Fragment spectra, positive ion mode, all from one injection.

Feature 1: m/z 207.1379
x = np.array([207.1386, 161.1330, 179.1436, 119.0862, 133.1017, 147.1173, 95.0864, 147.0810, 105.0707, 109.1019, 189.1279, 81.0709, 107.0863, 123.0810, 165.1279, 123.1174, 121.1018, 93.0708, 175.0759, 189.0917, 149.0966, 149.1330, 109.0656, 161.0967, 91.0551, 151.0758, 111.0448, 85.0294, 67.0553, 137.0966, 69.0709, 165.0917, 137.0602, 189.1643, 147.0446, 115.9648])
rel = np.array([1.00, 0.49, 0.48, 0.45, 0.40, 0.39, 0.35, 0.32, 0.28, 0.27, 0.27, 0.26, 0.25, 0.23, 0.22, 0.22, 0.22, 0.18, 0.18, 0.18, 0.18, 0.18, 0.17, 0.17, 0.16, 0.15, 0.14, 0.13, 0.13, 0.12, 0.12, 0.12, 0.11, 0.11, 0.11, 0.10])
label = ["C13H19O2+ precursor", "C12H17+ loss of CH2O2", "C12H19O+ loss of CO", "C9H11+ loss of C4H8O2", "", "C11H15+ loss of C2H4O2", "C7H11+ loss of C6H8O2", "C10H11O+ loss of C3H8O", "C8H9+ loss of C5H10O2", "C8H13+ loss of C5H6O2", "C13H17O+ loss of H2O", "C6H9+ loss of C7H10O2", "C8H11+ loss of C5H8O2", "", "C11H17O+ loss of C2H2O", "C9H15+ loss of C4H4O2", "", "C7H9+ loss of C6H10O2", "", "", "C10H13O+ loss of C3H6O", "C11H17+ loss of C2H2O2", "C7H9O+ loss of C6H10O", "C11H13O+ loss of C2H6O", "C7H7+ loss of C6H12O2", "C9H11O2+ loss of C4H8", "C6H7O2+ loss of C7H12", "C4H5O2+ loss of C9H14", "C5H7+ loss of C8H12O2", "C9H13O+ loss of C4H6O", "C5H9+ loss of C8H10O2", "C10H13O2+ loss of C3H6", "C8H9O2+ loss of C5H10", "", "", ""]
-> Ion formula C13H19O2+; adduct and structure open. Estimated probability 1.00. Retention 627 s.

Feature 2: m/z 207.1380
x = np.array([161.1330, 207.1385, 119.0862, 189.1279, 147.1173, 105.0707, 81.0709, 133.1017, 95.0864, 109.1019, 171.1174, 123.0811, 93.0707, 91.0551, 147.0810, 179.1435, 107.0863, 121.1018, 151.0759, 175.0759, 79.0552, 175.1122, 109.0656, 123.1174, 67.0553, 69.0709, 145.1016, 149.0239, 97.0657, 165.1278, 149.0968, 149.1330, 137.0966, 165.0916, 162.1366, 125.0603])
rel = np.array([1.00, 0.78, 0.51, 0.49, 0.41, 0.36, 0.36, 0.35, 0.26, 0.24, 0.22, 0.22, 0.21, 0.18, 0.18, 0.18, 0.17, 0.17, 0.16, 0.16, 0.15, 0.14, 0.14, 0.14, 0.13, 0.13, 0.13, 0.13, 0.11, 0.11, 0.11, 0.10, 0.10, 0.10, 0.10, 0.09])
label = ["C12H17+ loss of CH2O2", "C13H19O2+ precursor", "C9H11+ loss of C4H8O2", "C13H17O+ loss of H2O", "C11H15+ loss of C2H4O2", "C8H9+ loss of C5H10O2", "C6H9+ loss of C7H10O2", "", "C7H11+ loss of C6H8O2", "C8H13+ loss of C5H6O2", "C13H15+ loss of 2 H2O", "", "C7H9+ loss of C6H10O2", "C7H7+ loss of C6H12O2", "C10H11O+ loss of C3H8O", "C12H19O+ loss of CO", "C8H11+ loss of C5H8O2", "", "C9H11O2+ loss of C4H8", "", "C6H7+ loss of C7H12O2", "C12H15O+ loss of CH4O", "C7H9O+ loss of C6H10O", "C9H15+ loss of C4H4O2", "C5H7+ loss of C8H12O2", "C5H9+ loss of C8H10O2", "", "", "C6H9O+ loss of C7H10O", "C11H17O+ loss of C2H2O", "C10H13O+ loss of C3H6O", "C11H17+ loss of C2H2O2", "C9H13O+ loss of C4H6O", "C10H13O2+ loss of C3H6", "", "C7H9O2+ loss of C6H10"]
-> Ion formula C13H19O2+; adduct and structure open. Estimated probability 1.00. Retention 638 s.

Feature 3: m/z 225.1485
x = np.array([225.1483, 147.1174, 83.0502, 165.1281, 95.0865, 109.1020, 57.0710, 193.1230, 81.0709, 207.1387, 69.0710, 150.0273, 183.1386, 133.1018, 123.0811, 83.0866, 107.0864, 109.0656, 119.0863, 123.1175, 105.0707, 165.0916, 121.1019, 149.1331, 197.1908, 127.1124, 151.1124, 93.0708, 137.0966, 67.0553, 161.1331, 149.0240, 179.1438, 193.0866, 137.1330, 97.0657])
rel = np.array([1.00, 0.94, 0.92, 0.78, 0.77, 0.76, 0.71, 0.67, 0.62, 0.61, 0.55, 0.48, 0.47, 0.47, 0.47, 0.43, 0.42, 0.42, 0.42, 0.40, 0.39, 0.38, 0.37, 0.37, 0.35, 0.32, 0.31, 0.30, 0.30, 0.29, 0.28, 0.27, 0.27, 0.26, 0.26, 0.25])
label = ["C13H21O3+ precursor", "C11H15+ loss of C2H6O3", "C5H7O+ loss of C8H14O2", "C11H17O+ loss of C2H4O2", "C7H11+ loss of C6H10O3", "C8H13+ loss of C5H8O3", "C4H9+ loss of C9H12O3", "C12H17O2+ loss of CH4O", "C6H9+ loss of C7H12O3", "C13H19O2+ loss of H2O", "C5H9+ loss of C8H12O3", "", "", "", "", "C6H11+ loss of C7H10O3", "C8H11+ loss of C5H10O3", "C7H9O+ loss of C6H12O2", "C9H11+ loss of C4H10O3", "C9H15+ loss of C4H6O3", "C8H9+ loss of C5H12O3", "C10H13O2+ loss of C3H8O", "", "C11H17+ loss of C2H4O3", "", "", "C10H15O+ loss of C3H6O2", "C7H9+ loss of C6H12O3", "", "C5H7+ loss of C8H14O3", "C12H17+ loss of CH2O2 + H2O", "", "", "", "", "C6H9O+ loss of C7H12O2"]
-> Tentative: Methyl jasmonate (C13H20O3, [M+H]+), C1CC(CC(=O)OC)C(CC=CCC)C1=O, or a close isomer. Retention 629 s.

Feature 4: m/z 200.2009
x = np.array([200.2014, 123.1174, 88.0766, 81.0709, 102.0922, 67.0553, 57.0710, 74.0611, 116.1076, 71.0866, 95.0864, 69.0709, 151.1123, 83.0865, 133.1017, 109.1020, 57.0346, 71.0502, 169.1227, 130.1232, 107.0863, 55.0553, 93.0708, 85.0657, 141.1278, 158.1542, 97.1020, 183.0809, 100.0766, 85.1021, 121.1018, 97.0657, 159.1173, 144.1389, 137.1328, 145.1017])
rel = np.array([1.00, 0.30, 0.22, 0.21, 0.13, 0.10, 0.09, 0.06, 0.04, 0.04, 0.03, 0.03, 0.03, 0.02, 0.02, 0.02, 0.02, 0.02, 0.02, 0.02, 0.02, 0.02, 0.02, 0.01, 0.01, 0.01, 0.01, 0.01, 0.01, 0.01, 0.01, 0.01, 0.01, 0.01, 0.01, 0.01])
label = ["C12H26NO+ precursor", "C9H15+ loss of C3H11NO", "C4H10NO+ loss of C8H16", "C6H9+ loss of C6H17NO", "C5H12NO+ loss of C7H14", "C5H7+ loss of C7H19NO", "C4H9+ loss of C8H17NO", "C3H8NO+ loss of C9H18", "C6H14NO+ loss of C6H12", "C5H11+ loss of C7H15NO", "C7H11+ loss of C5H15NO", "C5H9+ loss of C7H17NO", "", "C6H11+ loss of C6H15NO", "", "C8H13+ loss of C4H13NO", "C3H5O+ loss of C9H21N", "C4H7O+ loss of C8H19N", "", "C7H16NO+ loss of C5H10", "C8H11+ loss of C4H15NO", "C4H7+ loss of C8H19NO", "C7H9+ loss of C5H17NO", "C5H9O+ loss of C7H17N", "C9H17O+ loss of C3H9N", "C9H20NO+ loss of C3H6", "C7H13+ loss of C5H13NO", "", "C5H10NO+ loss of C7H16", "", "", "", "", "", "", ""]
-> Likely formula C12H25NO ([M+H]+, ion C12H26NO+). Estimated probability 0.94. Retention 621 s.

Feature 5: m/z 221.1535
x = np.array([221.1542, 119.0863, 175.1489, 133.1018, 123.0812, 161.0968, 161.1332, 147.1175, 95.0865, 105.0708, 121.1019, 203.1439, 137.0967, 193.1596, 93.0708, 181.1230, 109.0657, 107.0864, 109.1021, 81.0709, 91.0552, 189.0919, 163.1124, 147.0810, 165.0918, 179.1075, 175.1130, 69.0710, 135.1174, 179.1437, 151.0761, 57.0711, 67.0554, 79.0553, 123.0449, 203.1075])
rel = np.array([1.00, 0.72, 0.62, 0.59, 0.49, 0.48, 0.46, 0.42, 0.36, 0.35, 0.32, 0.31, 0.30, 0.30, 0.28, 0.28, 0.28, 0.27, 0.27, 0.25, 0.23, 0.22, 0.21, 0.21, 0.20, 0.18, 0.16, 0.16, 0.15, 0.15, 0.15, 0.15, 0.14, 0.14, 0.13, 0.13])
label = ["C14H21O2+ precursor", "C9H11+ loss of C5H10O2", "C13H19+ loss of CH2O2", "", "", "C11H13O+ loss of C3H8O", "C12H17+ loss of C2H4O2", "C11H15+ loss of C3H6O2", "C7H11+ loss of C7H10O2", "C8H9+ loss of C6H12O2", "", "C14H19O+ loss of H2O", "C9H13O+ loss of C5H8O", "C13H21O+ loss of CO", "C7H9+ loss of C7H12O2", "C11H17O2+ loss of C3H4", "C7H9O+ loss of C7H12O", "C8H11+ loss of C6H10O2", "C8H13+ loss of C6H8O2", "C6H9+ loss of C8H12O2", "C7H7+ loss of C7H14O2", "", "C11H15O+ loss of C3H6O", "C10H11O+ loss of C4H10O", "C10H13O2+ loss of C4H8", "C11H15O2+ loss of C3H6", "C12H15O+ loss of C2H6O", "C5H9+ loss of C9H12O2", "C10H15+ loss of C4H6O2", "C12H19O+ loss of C2H2O", "C9H11O2+ loss of C5H10", "C4H9+ loss of C10H12O2", "C5H7+ loss of C9H14O2", "C6H7+ loss of C8H14O2", "C7H7O2+ loss of C7H14", ""]
-> Ion formula C14H21O2+; adduct and structure open. Estimated probability 0.99. Retention 637 s.

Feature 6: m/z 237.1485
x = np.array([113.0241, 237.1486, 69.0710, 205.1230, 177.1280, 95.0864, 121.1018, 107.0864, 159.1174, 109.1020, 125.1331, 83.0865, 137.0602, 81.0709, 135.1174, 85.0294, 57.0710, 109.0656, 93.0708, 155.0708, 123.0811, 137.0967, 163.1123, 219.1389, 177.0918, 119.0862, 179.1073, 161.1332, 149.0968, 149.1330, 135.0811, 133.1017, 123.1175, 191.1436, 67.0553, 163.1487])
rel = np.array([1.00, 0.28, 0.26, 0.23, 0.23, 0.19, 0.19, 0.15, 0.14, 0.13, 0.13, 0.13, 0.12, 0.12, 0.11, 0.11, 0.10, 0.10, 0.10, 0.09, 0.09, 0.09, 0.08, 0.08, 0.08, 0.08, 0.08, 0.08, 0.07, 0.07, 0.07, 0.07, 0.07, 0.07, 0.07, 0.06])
label = ["C5H5O3+ loss of C9H16", "C14H21O3+ precursor", "C5H9+ loss of C9H12O3", "C13H17O2+ loss of CH4O", "C12H17O+ loss of C2H4O2", "C7H11+ loss of C7H10O3", "", "C8H11+ loss of C6H10O3", "C12H15+ loss of C2H6O3", "C8H13+ loss of C6H8O3", "C9H17+ loss of C5H4O3", "C6H11+ loss of C8H10O3", "C8H9O2+ loss of C6H12O", "C6H9+ loss of C8H12O3", "C10H15+ loss of C4H6O3", "C4H5O2+ loss of C10H16O", "C4H9+ loss of C10H12O3", "C7H9O+ loss of C7H12O2", "C7H9+ loss of C7H12O3", "C8H11O3+ loss of C6H10", "", "C9H13O+ loss of C5H8O2", "C11H15O+ loss of C3H6O2", "C14H19O2+ loss of H2O", "C11H13O2+ loss of C3H8O", "C9H11+ loss of C5H10O3", "C11H15O2+ loss of C3H6O", "C12H17+ loss of C2H4O3", "C10H13O+ loss of C4H8O2", "C11H17+ loss of C3H4O3", "", "", "C9H15+ loss of C5H6O3", "C13H19O+ loss of CH2O2", "C5H7+ loss of C9H14O3", "C12H19+ loss of C2H2O3"]
-> Ion formula C14H21O3+; adduct and structure open. Estimated probability 0.99. Retention 639 s.

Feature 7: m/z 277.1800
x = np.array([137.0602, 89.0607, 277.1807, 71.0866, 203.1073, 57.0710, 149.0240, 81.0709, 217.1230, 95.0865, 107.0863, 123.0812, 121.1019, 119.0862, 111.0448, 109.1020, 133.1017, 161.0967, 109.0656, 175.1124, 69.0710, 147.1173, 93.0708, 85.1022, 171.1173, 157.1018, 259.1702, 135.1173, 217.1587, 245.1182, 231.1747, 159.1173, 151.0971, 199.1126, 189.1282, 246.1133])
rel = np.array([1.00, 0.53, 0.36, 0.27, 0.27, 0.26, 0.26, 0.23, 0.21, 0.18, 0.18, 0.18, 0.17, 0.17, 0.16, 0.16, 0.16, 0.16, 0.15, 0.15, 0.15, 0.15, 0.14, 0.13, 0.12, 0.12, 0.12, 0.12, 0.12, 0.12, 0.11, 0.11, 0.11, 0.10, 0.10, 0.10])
label = ["C8H9O2+ loss of C9H16O", "", "C17H25O3+ precursor", "C5H11+", "C13H15O2+ loss of C4H10O", "C4H9+", "C8H5O3+ loss of C9H20", "C6H9+ loss of C11H16O3", "C14H17O2+ loss of C3H8O", "C7H11+ loss of C10H14O3", "C8H11+ loss of C9H14O3", "", "", "C9H11+ loss of C8H14O3", "C6H7O2+ loss of C11H18O", "C8H13+ loss of C9H12O3", "", "C11H13O+ loss of C6H12O2", "C7H9O+ loss of C10H16O2", "C12H15O+ loss of C5H10O2", "C5H9+", "C11H15+ loss of C6H10O3", "C7H9+ loss of C10H16O3", "C6H13+ loss of C11H12O3", "C13H15+ loss of C4H10O3", "C12H13+ loss of C5H12O3", "C17H23O2+ loss of H2O", "C10H15+ loss of C7H10O3", "", "", "", "C12H15+ loss of C5H10O3", "", "C14H15O+ loss of C3H10O2", "C13H17O+ loss of C4H8O2", ""]
-> Ion formula C17H25O3+; adduct and structure open. Estimated probability 1.00. Retention 630 s.

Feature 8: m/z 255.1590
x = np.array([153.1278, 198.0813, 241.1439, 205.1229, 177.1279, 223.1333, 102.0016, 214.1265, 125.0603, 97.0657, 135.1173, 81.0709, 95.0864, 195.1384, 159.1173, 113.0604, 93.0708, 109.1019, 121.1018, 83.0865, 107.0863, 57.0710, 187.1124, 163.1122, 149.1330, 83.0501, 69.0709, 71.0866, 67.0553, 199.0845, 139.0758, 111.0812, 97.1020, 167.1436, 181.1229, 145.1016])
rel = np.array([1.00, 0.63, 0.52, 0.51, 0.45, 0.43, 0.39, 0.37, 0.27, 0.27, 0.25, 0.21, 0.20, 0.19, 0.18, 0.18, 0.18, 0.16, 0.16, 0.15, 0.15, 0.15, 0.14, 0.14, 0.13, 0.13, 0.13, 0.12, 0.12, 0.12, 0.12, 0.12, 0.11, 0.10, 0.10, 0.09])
label = ["C10H17O+ loss of C4H6O3", "", "", "C13H17O2+ loss of CH6O2", "C12H17O+ loss of C2H6O3", "C13H19O3+ loss of CH4O", "", "", "C7H9O2+ loss of C7H14O2", "C6H9O+ loss of C8H14O3", "C10H15+ loss of C4H8O4", "C6H9+ loss of C8H14O4", "C7H11+ loss of C7H12O4", "C12H19O2+ loss of C2H4O2", "C12H15+ loss of C2H8O4", "C6H9O2+ loss of C8H14O2", "C7H9+ loss of C7H14O4", "C8H13+ loss of C6H10O4", "", "C6H11+ loss of C8H12O4", "C8H11+ loss of C6H12O4", "C4H9+ loss of C10H14O4", "C13H15O+ loss of CH8O3", "C11H15O+ loss of C3H8O3", "C11H17+ loss of C3H6O4", "C5H7O+ loss of C9H16O3", "C5H9+ loss of C9H14O4", "C5H11+ loss of C9H12O4", "C5H7+ loss of C9H16O4", "", "C8H11O2+ loss of C6H12O2", "C7H11O+ loss of C7H12O3", "C7H13+ loss of C7H10O4", "C11H19O+ loss of C3H4O3", "C11H17O2+ loss of C3H6O2", ""]
-> Ion formula C14H23O4+; adduct and structure open. Estimated probability 1.00. Retention 632 s.

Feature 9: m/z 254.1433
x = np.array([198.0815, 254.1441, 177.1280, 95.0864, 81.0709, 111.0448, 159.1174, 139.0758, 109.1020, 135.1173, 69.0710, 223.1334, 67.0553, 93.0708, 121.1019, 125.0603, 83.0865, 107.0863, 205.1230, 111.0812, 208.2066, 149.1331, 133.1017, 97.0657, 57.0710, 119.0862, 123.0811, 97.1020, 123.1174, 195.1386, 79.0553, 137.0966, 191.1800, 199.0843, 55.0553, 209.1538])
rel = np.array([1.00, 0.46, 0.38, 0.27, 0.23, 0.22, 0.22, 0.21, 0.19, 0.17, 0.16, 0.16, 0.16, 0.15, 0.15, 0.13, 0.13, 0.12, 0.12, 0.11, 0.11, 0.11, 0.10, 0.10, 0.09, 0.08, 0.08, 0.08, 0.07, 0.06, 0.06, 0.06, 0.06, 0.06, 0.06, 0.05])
label = ["C7H12N5S+ loss of C4H8", "C11H20N5S+ precursor", "C10H15N3+•", "C7H11+ loss of C4H9N5S", "C6H9+ loss of C5H11N5S", "", "", "", "C8H13+ loss of C3H7N5S", "", "C5H9+ loss of C6H11N5S", "", "C5H7+ loss of C6H13N5S", "C7H9+ loss of C4H11N5S", "", "", "C6H11+ loss of C5H9N5S", "C8H11+ loss of C3H9N5S", "", "", "", "", "", "", "C4H9+ loss of C7H11N5S", "", "", "C7H13+ loss of C4H7N5S", "", "", "C6H7+ loss of C5H13N5S", "", "", "", "C4H7+ loss of C7H13N5S", ""]
-> Irgarol, CSc1nc(NC2CC2)nc(NC(C)(C)C)n1 or a close isomer (C11H19N5S, [M+H]+). Estimated probability 0.93. Retention 621 s.
Chance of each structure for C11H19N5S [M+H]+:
  13% Irgarol, CSc1nc(NC2CC2)nc(NC(C)(C)C)n1
  87% none of these

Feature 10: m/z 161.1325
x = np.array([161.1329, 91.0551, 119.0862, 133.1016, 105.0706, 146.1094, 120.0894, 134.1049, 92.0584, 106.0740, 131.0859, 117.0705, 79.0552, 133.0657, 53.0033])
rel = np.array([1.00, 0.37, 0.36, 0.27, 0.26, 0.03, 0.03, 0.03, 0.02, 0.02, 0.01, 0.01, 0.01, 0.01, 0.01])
label = ["C12H17+ precursor", "C7H7+ loss of C5H10", "C9H11+ loss of C3H6", "", "C8H9+ loss of C4H8", "", "", "", "", "", "", "", "", "", ""]
-> Ion formula C12H17+; adduct and structure open. Estimated probability 1.00. Retention 623 s.

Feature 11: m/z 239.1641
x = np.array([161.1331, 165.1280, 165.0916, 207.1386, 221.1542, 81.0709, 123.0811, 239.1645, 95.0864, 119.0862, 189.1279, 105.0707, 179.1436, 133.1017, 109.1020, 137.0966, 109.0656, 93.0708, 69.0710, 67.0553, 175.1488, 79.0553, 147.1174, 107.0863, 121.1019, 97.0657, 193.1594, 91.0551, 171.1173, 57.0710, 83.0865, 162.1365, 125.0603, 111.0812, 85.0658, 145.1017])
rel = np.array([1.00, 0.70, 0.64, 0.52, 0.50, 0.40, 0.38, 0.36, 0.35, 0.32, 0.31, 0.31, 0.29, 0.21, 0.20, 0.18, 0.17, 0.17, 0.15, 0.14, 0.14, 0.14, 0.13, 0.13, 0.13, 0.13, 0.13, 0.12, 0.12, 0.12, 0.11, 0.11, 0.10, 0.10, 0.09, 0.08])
label = ["C12H17+ loss of C2H6O3", "C11H17O+ loss of C3H6O2", "C10H13O2+ loss of C4H10O", "C13H19O2+ loss of CH4O", "C14H21O2+ loss of H2O", "C6H9+ loss of C8H14O3", "", "C14H23O3+ precursor", "C7H11+ loss of C7H12O3", "C9H11+ loss of C5H12O3", "C13H17O+ loss of CH6O2", "C8H9+ loss of C6H14O3", "C12H19O+ loss of C2H4O2", "", "C8H13+ loss of C6H10O3", "C9H13O+ loss of C5H10O2", "C7H9O+ loss of C7H14O2", "C7H9+ loss of C7H14O3", "C5H9+ loss of C9H14O3", "C5H7+ loss of C9H16O3", "C13H19+ loss of CH2O2 + H2O", "C6H7+ loss of C8H16O3", "C11H15+ loss of C3H8O3", "C8H11+ loss of C6H12O3", "", "C6H9O+ loss of C8H14O2", "", "C7H7+ loss of C7H16O3", "", "C4H9+ loss of C10H14O3", "C6H11+ loss of C8H12O3", "", "", "C7H11O+ loss of C7H12O2", "C5H9O+ loss of C9H14O2", ""]
-> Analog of Methyl jasmonate (CCC=CCC1C(=O)CCC1CC(=O)OC); mass difference +14.0157, +CH2. Ion C14H23O3+, neutral C14H22O3. Likely change: one more CH2 (methylated form or homolog). The formula is firmer than the structure. Retention 642 s.

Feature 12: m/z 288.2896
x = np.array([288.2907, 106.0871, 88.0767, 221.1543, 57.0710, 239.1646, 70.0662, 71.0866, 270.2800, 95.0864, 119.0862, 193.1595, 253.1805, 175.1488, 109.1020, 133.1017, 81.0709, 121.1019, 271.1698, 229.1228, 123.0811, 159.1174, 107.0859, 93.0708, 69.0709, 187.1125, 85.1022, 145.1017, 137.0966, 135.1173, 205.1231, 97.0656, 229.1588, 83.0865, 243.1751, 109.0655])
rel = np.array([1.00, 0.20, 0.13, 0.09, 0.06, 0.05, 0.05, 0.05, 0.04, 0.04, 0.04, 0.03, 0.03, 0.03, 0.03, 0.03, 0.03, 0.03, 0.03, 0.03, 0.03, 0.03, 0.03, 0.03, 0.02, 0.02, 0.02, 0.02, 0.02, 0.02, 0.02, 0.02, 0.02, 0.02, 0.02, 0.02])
label = ["C17H38NO2+ precursor", "", "", "", "C4H9+", "", "", "C5H11+", "C17H36NO+ loss of H2O", "C7H11+ loss of C10H27NO2", "", "", "", "", "C8H13+ loss of C9H25NO2", "", "C6H9+", "", "", "", "", "", "C8H11+ loss of C9H27NO2", "C7H9+ loss of C10H29NO2", "C5H9+", "", "C6H13+", "", "", "C10H15+ loss of C7H23NO2", "", "C6H9O+ loss of C11H29NO", "", "C6H11+", "", ""]
-> Ion formula C17H38NO2+; adduct and structure open. Estimated probability 0.95. Retention 638 s.

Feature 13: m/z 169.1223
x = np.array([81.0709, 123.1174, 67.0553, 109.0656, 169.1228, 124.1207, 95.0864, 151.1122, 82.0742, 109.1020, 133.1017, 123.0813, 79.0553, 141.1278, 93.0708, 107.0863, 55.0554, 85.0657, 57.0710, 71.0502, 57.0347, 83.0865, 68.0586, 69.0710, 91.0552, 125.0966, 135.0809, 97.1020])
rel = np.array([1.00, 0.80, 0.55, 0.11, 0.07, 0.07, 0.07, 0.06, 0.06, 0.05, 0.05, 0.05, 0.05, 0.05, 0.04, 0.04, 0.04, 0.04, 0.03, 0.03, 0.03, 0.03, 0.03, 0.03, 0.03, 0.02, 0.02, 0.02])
label = ["C6H9+ loss of C4H8O2", "C9H15+ loss of CH2O2", "C5H7+ loss of C5H10O2", "C7H9O+ loss of C3H8O", "C10H17O2+ precursor", "", "C7H11+ loss of C3H6O2", "C10H15O+ loss of H2O", "", "C8H13+ loss of C2H4O2", "", "", "C6H7+ loss of C4H10O2", "C9H17O+ loss of CO", "C7H9+ loss of C3H8O2", "C8H11+ loss of C2H6O2", "", "", "", "", "", "", "", "", "", "", "", ""]
-> Ion formula C10H17O2+; adduct and structure open. Estimated probability 1.00. Retention 622 s.

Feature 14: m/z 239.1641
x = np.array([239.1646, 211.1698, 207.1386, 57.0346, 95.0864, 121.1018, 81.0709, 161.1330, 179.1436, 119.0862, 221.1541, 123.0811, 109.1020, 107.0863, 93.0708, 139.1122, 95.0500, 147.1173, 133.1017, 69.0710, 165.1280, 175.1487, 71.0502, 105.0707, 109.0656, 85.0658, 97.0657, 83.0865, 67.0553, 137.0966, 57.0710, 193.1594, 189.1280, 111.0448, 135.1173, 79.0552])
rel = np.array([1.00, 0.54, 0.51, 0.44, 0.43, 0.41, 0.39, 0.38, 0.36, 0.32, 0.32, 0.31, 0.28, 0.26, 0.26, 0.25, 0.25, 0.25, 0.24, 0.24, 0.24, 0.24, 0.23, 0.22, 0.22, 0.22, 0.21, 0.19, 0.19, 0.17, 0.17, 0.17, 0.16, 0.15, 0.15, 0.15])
label = ["C14H23O3+ precursor", "C13H23O2+ loss of CO", "C13H19O2+ loss of CH4O", "C3H5O+ loss of C11H18O2", "C7H11+ loss of C7H12O3", "", "C6H9+ loss of C8H14O3", "C12H17+ loss of C2H6O3", "C12H19O+ loss of C2H4O2", "C9H11+ loss of C5H12O3", "", "", "C8H13+ loss of C6H10O3", "C8H11+ loss of C6H12O3", "C7H9+ loss of C7H14O3", "C9H15O+ loss of C5H8O2", "C6H7O+ loss of C8H16O2", "C11H15+ loss of C3H8O3", "", "C5H9+ loss of C9H14O3", "C11H17O+ loss of C3H6O2", "C13H19+ loss of CH2O2 + H2O", "C4H7O+ loss of C10H16O2", "C8H9+ loss of C6H14O3", "C7H9O+ loss of C7H14O2", "C5H9O+ loss of C9H14O2", "C6H9O+ loss of C8H14O2", "C6H11+ loss of C8H12O3", "C5H7+ loss of C9H16O3", "C9H13O+ loss of C5H10O2", "C4H9+ loss of C10H14O3", "C13H21O+ loss of CH2O2", "C13H17O+ loss of CH6O2", "C6H7O2+ loss of C8H16O", "C10H15+ loss of C4H8O3", "C6H7+ loss of C8H16O3"]
-> Ion formula C14H23O3+; adduct and structure open. Estimated probability 0.99. Retention 630 s.

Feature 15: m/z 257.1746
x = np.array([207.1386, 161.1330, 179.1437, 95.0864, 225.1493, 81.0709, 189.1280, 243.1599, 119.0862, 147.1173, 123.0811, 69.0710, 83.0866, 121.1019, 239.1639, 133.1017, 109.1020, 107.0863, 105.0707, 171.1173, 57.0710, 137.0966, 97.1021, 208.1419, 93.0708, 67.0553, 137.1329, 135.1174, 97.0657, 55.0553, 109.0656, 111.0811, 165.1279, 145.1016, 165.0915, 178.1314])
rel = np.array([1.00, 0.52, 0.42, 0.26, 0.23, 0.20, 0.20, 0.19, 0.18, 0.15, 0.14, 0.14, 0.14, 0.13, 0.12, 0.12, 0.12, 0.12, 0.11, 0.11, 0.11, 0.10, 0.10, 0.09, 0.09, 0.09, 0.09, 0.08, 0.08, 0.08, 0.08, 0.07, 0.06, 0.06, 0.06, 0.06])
label = ["C13H19O2+ loss of CH6O2", "C12H17+ loss of C2H8O4", "C12H19O+ loss of C2H6O3", "C7H11+ loss of C7H14O4", "C13H21O3+ loss of CH4O", "C6H9+ loss of C8H16O4", "C13H17O+ loss of CH8O3", "C13H23O4+ loss of CH2", "C9H11+ loss of C5H14O4", "C11H15+ loss of C3H10O4", "", "C5H9+ loss of C9H16O4", "C6H11+ loss of C8H14O4", "", "", "", "C8H13+ loss of C6H12O4", "C8H11+ loss of C6H14O4", "C8H9+ loss of C6H16O4", "C13H15+ loss of CH10O4", "C4H9+", "C9H13O+ loss of C5H12O3", "C7H13+ loss of C7H12O4", "", "C7H9+ loss of C7H16O4", "C5H7+ loss of C9H18O4", "C10H17+ loss of C4H8O4", "C10H15+ loss of C4H10O4", "C6H9O+ loss of C8H16O3", "C4H7+", "C7H9O+ loss of C7H16O3", "C7H11O+ loss of C7H14O3", "C11H17O+ loss of C3H8O3", "", "", ""]
-> Likely formula C14H24O4 ([M+H]+, ion C14H25O4+). Estimated probability 0.95. Retention 626 s.

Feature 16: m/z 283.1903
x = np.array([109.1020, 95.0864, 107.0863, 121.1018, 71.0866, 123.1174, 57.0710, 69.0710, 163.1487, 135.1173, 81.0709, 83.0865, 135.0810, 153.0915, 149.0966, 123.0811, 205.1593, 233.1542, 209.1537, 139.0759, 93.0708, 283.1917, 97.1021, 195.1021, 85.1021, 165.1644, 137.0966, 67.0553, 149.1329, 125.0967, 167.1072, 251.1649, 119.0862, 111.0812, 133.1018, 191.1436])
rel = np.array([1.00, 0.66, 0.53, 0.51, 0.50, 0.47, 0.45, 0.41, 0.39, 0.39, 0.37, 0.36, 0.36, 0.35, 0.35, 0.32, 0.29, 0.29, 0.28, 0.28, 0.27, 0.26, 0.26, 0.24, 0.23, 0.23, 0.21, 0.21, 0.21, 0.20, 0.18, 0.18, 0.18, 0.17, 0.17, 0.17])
label = ["C8H13+ loss of C8H14O4", "C7H11+ loss of C9H16O4", "C8H11+ loss of C8H16O4", "", "C5H11+", "C9H15+ loss of C7H12O4", "C4H9+", "C5H9+", "C12H19+ loss of C4H8O4", "C10H15+ loss of C6H12O4", "C6H9+", "C6H11+", "", "C9H13O2+ loss of C7H14O2", "C10H13O+ loss of C6H14O3", "", "C14H21O+ loss of C2H6O3", "C15H21O2+ loss of CH6O2", "", "C8H11O2+ loss of C8H16O2", "C7H9+ loss of C9H18O4", "C16H27O4+ precursor", "C7H13+ loss of C9H14O4", "C11H15O3+ loss of C5H12O", "C6H13+ loss of C10H14O4", "C12H21+ loss of C4H6O4", "C9H13O+ loss of C7H14O3", "C5H7+", "C11H17+ loss of C5H10O4", "C8H13O+ loss of C8H14O3", "C10H15O2+ loss of C6H12O2", "C15H23O3+ loss of CH4O", "C9H11+ loss of C7H16O4", "C7H11O+ loss of C9H16O3", "", "C13H19O+ loss of C3H8O3"]
-> Ion formula C16H27O4+; adduct and structure open. Estimated probability 1.00. Retention 641 s.

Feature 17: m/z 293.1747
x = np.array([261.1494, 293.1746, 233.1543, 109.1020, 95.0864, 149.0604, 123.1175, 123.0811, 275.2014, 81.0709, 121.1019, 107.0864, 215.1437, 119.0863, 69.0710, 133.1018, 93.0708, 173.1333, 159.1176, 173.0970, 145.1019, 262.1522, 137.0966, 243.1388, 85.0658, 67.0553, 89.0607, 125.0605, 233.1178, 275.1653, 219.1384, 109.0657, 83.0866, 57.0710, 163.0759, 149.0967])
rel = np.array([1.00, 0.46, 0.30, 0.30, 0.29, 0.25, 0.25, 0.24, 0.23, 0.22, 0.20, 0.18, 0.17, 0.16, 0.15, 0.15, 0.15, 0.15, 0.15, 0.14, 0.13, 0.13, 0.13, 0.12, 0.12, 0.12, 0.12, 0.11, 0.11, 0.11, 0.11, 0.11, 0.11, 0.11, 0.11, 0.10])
label = ["C16H21O3+ loss of CH4O", "C17H25O4+ precursor", "C15H21O2+ loss of C2H4O2", "C8H13+ loss of C9H12O4", "C7H11+ loss of C10H14O4", "C9H9O2+ loss of C8H16O2", "C9H15+ loss of C8H10O4", "", "", "C6H9+", "", "C8H11+ loss of C9H14O4", "C15H19O+ loss of C2H6O3", "C9H11+ loss of C8H14O4", "C5H9+", "", "C7H9+", "C13H17+ loss of C4H8O4", "C12H15+ loss of C5H10O4", "C12H13O+ loss of C5H12O3", "", "", "C9H13O+ loss of C8H12O3", "C16H19O2+ loss of CH6O2", "C5H9O+", "C5H7+", "", "C7H9O2+ loss of C10H16O2", "C14H17O3+ loss of C3H8O", "C17H23O3+ loss of H2O", "", "C7H9O+ loss of C10H16O3", "C6H11+", "C4H9+", "C10H11O2+ loss of C7H14O2", "C10H13O+ loss of C7H12O3"]
-> Ion formula C17H25O4+; adduct and structure open. Estimated probability 1.00. Retention 623 s.

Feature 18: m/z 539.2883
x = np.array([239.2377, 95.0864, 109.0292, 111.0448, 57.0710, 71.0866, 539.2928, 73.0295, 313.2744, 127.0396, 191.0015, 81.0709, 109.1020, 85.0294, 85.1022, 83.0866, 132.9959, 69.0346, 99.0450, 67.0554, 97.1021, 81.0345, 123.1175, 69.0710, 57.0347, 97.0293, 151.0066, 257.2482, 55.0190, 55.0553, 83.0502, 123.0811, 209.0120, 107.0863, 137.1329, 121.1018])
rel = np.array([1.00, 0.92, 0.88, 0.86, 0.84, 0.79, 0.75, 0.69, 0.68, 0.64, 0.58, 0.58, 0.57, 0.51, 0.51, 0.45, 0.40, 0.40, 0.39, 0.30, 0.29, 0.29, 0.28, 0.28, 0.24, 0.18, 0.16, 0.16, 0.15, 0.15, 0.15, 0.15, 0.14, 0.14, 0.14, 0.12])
label = ["C16H31O+", "C7H11+", "C6H5O2+", "C6H7O2+", "C4H9+", "C5H11+", "C25H47O10S+ precursor", "C3H5O2+", "", "C6H7O3+", "C6H7O5S+", "C6H9+", "C8H13+", "C4H5O2+", "C6H13+", "C6H11+", "C4H5O3S+", "C4H5O+", "C5H7O2+", "C5H7+", "C7H13+", "C5H5O+", "C9H15+", "C5H9+", "C3H5O+", "C5H5O2+", "C4H7O4S+", "C16H33O2+", "C3H3O+", "C4H7+", "C5H7O+", "", "C6H9O6S+", "C8H11+", "C10H17+", ""]
-> Ion formula C25H47O10S+; adduct and structure open. Another ion of the same compound would help confirm this. Estimated probability 0.91. Retention 620 s.

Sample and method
Listed for the study as a whole: Synechococcus, environmental samples
MS platform: Q Exactive
Sample metadata: method: Pos mode, MS2
Title: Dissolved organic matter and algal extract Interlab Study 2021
Keywords: Marine water, Phytoplankton
